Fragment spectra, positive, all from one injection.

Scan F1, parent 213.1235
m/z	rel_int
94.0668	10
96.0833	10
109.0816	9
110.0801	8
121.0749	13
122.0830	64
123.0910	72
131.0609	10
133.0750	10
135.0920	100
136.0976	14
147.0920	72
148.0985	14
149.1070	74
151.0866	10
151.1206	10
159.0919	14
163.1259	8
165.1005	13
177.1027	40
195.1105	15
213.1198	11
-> Likely formula C10H16N2O3 ([M+H]+, ion C10H17N2O3+). Retention 1.9 min.
Candidates for C10H16N2O3 [M+H]+, with the chance of each: 4-(5,6-dimethylpyrazin-2-yl)butane-1,2,3-triol, Cc1ncc(CC(O)C(O)CO)nc1C: 13%; Cc1cnc(C)c(CC(O)C(O)CO)n1 (in silico): 6%; Cc1cnc(CC(O)C(O)CO)c(C)n1 (in silico): 3%; not listed: 78%
Annotated peaks: 177.1027 C10H13N2O+ (2 H2O lost); 159.0919 C10H11N2+ (3 H2O lost); 151.0866 C8H11N2O+ (C2H6O2 lost); 149.1070 C9H13N2+ (CH2O2 + H2O lost); 148.0985 C9H12N2+•; 147.0920 C9H11N2+ (CH6O3 lost); 135.0920 C8H11N2+ (C2H6O3 lost); 133.0750 C8H9N2+ (C2H8O3 lost); 131.0609 C8H7N2+ (C2H10O3 lost); 123.0910 C7H11N2+ (C3H6O3 lost); 122.0830 C7H10N2+•; 121.0749 C7H9N2+ (C3H8O3 lost)

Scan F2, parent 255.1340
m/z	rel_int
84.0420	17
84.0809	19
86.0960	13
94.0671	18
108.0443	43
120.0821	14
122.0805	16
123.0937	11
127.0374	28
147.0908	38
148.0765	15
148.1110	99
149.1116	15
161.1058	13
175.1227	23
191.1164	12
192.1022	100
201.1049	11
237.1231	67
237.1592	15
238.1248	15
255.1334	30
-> Likely formula C12H18N2O4 ([M+H]+, ion C12H19N2O4+). Likely class: Carboxylic acids and derivatives. Retention 1.9 min.
Annotated peaks: 255.1334 C12H19N2O4+ (precursor); 237.1231 C12H17N2O3+ (H2O lost); 192.1022 C11H14NO2+ (CH5NO2 lost); 191.1164 C11H15N2O+ (CH2O2 + H2O lost); 175.1227 C11H15N2+ (CH4O4 lost); 148.1110 C10H14N+ (C2H5NO4 lost); 148.0765 C9H10NO+ (C3H9NO3 lost); 147.0908 C9H11N2+ (C3H8O4 lost); 122.0805 C4H12NO3+ (C8H7NO lost); 108.0443 C6H6NO+ (C6H13NO3 lost); 86.0960 C5H12N+ (C7H7NO4 lost); 84.0809 C5H10N+ (C7H9NO4 lost)

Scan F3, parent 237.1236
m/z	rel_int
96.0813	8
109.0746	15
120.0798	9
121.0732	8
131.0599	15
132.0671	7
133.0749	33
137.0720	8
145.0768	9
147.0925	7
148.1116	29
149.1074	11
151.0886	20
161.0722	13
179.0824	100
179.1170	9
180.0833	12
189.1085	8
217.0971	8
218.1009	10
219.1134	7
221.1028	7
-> Ion formula C12H17N2O3+; adduct and structure open. Retention 1.9 min.
Annotated peaks: 219.1134 C12H15N2O2+ (H2O lost); 179.1170 C10H15N2O+ (C2H2O2 lost); 179.0824 C9H11N2O2+ (C3H6O lost); 149.1074 C9H13N2+ (C3H4O3 lost); 148.1116 C10H14N+ (C2H3NO3 lost); 147.0925 C9H11N2+ (C3H6O3 lost); 145.0768 C9H9N2+ (C3H8O3 lost); 137.0720 C7H9N2O+ (C5H8O2 lost); 133.0749 C8H9N2+ (C4H8O3 lost); 131.0599 C8H7N2+ (C4H10O3 lost); 120.0798 C8H10N+ (C4H7NO3 lost); 96.0813 C6H10N+ (C6H7NO3 lost)

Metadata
Species: Solanum tuberosum
MS platform: maXis Impact
Study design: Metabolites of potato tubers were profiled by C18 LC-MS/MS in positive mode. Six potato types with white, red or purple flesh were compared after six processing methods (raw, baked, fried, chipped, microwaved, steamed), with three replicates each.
This injection: method: C18 reversed-phase, positive polarity, maXis Impact; strain: All Red; flesh color: Red; treatment: Fries; material: potato tuber
Dataset: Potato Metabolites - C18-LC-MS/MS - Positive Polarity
Tags: Potato metabolites
Repository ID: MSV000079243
